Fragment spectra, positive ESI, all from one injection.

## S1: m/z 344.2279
89.060 : 100 (C4H9O2+ (piece *CCOCCO))
133.086 : 66 (C6H13O3+ (piece *CCOCCOCCO))
177.112 : 16 (C8H17O4+ (piece *CCOCCOCCOCCO))
327.201 : 27 (C14H31O8+ (NH3 lost))
Annotation: heptaethylene glycol, OCCOCCOCCOCCOCCOCCOCCO; C14H30O8, [M+NH4]+. No standard was run. RT = 133 s.
Structure candidates for C14H30O8 [M+NH4]+, most likely first: heptaethylene glycol, OCCOCCOCCOCCOCCOCCOCCO, p=0.96; something else, p=0.04

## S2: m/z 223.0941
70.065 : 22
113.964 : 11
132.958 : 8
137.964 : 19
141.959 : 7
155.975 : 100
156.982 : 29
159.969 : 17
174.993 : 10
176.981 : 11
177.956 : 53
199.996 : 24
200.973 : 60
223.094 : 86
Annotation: No confident match or formula. RT = 84 s

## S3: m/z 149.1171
59.050 : 92 (C3H7O+ (C4H10O2 lost))
73.065 : 100 (C4H9O+ (C3H8O2 lost))
89.940 : 6
99.003 : 11
105.033 : 13
107.950 : 14
122.019 : 40
125.961 : 19
130.966 : 13
132.004 : 5
Annotation: C7H17O3+; most likely C7H16O3 as [M+H]+. No structure assigned. RT = 88 s

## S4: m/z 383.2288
70.065 : 63 (C4H8N+)
127.087 : 100 (C6H11N2O+)
155.081 : 59 (C7H11N2O2+)
229.155 : 14 (C11H21N2O3+)
252.134 : 5 (C12H18N3O3+)
383.229 : 4 (precursor)
Annotation: C18H31N4O5+; most likely C18H30N4O5 as [M+H]+. No structure assigned. Likely class: Polypeptides. RT = 127 s.
Structure candidates for C18H30N4O5 [M+H]+, most likely first: CC(C)CC(NC(=O)C1CCCN1C(=O)C1CCCN1C(=O)CN)C(=O)O (in silico), p=0.10; CCC(C)C(NC(=O)C1CCCN1C(=O)C1CCCN1C(=O)CN)C(=O)O (in silico), p=0.06; something else, p=0.84

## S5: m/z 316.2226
86.096 : 100 (C5H12N+)
199.180 : 48 (C11H23N2O+)
203.139 : 6 (C9H19N2O3+)
227.175 : 12 (C12H23N2O2+ (C3H7NO2 lost))
Annotation: C15H30N3O4+; most likely C15H29N3O4 as [M+H]+. No structure assigned. RT = 102 s.
Structure candidates for C15H29N3O4 [M+H]+, most likely first: Ile-Ile-Ala, CCC(C)C(N)C(=O)NC(C(=O)NC(C)C(=O)O)C(C)CC, p=0.09; Leu-Leu-Ala, CC(C)CC(N)C(=O)NC(CC(C)C)C(=O)NC(C)C(=O)O, p=0.06; Ile-Leu-Ala, CCC(C)C(N)C(=O)NC(CC(C)C)C(=O)NC(C)C(=O)O, p=0.06; Leu-Ile-Ala, CCC(C)C(NC(=O)C(N)CC(C)C)C(=O)NC(C)C(=O)O, p=0.05; something else, p=0.74

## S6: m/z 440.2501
70.065 : 92 (C4H8N+)
127.087 : 100 (C6H11N2O+)
155.081 : 67 (C7H11N2O2+)
183.149 : 5 (C10H19N2O+)
252.134 : 13 (C12H18N3O3+)
286.176 : 10 (C13H24N3O4+)
337.223 : 6 (C17H29N4O3+)
365.217 : 4 (C18H29N4O4+ (C2H5NO2 lost))
Annotation: C20H34N5O6+; most likely C20H33N5O6 as [M+H]+. No structure assigned. RT = 99 s.
Structure candidates for C20H33N5O6 [M+H]+, most likely first: CCC(C)C(NC(=O)C1CCCN1C(=O)C1CCCN1C(=O)CN)C(=O)NCC(=O)O (in silico), p=0.08; CC(C)CC(NC(=O)C1CCCN1C(=O)C1CCCN1C(=O)CN)C(=O)NCC(=O)O (in silico), p=0.04; something else, p=0.88

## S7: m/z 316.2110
70.066 : 6 (C4H8N+)
81.070 : 5 (C6H9+)
86.096 : 6 (C5H12N+)
87.044 : 5 (C4H7O2+)
102.091 : 100 (C5H12NO+)
123.117 : 25 (C9H15+)
149.060 : 4 (C9H9O2+)
293.035 : 5
316.211 : 43 (precursor)
Annotation: C16H30NO5+; most likely C16H29NO5 as [M+H]+. No structure assigned. RT = 121 s.
Structure candidates for C16H29NO5 [M+H]+, most likely first: COC(=O)CCC(=O)OCCN1C(C)(C)CC(O)CC1(C)C, p=0.10; CC1(C)CC(OC(=O)CCCC(=O)O)CC(C)(C)N1CCO (in silico), p=0.04; COC(=O)CCC(=O)OC1CC(C)(C)N(CCO)C(C)(C)C1 (in silico), p=0.04; something else, p=0.82

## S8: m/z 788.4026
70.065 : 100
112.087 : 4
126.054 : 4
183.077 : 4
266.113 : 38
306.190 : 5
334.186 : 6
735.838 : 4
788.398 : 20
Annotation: Not annotated. RT = 120 s

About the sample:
Sample origin: Homo sapiens
Acquired on: Q Exactive
Preparation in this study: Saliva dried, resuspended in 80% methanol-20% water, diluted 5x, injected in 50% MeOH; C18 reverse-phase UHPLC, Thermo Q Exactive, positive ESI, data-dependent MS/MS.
Run details: time: 16:00 h; material: saliva; extract: 80% methanol
Data set: SEED - Saliva Dataset
Accession: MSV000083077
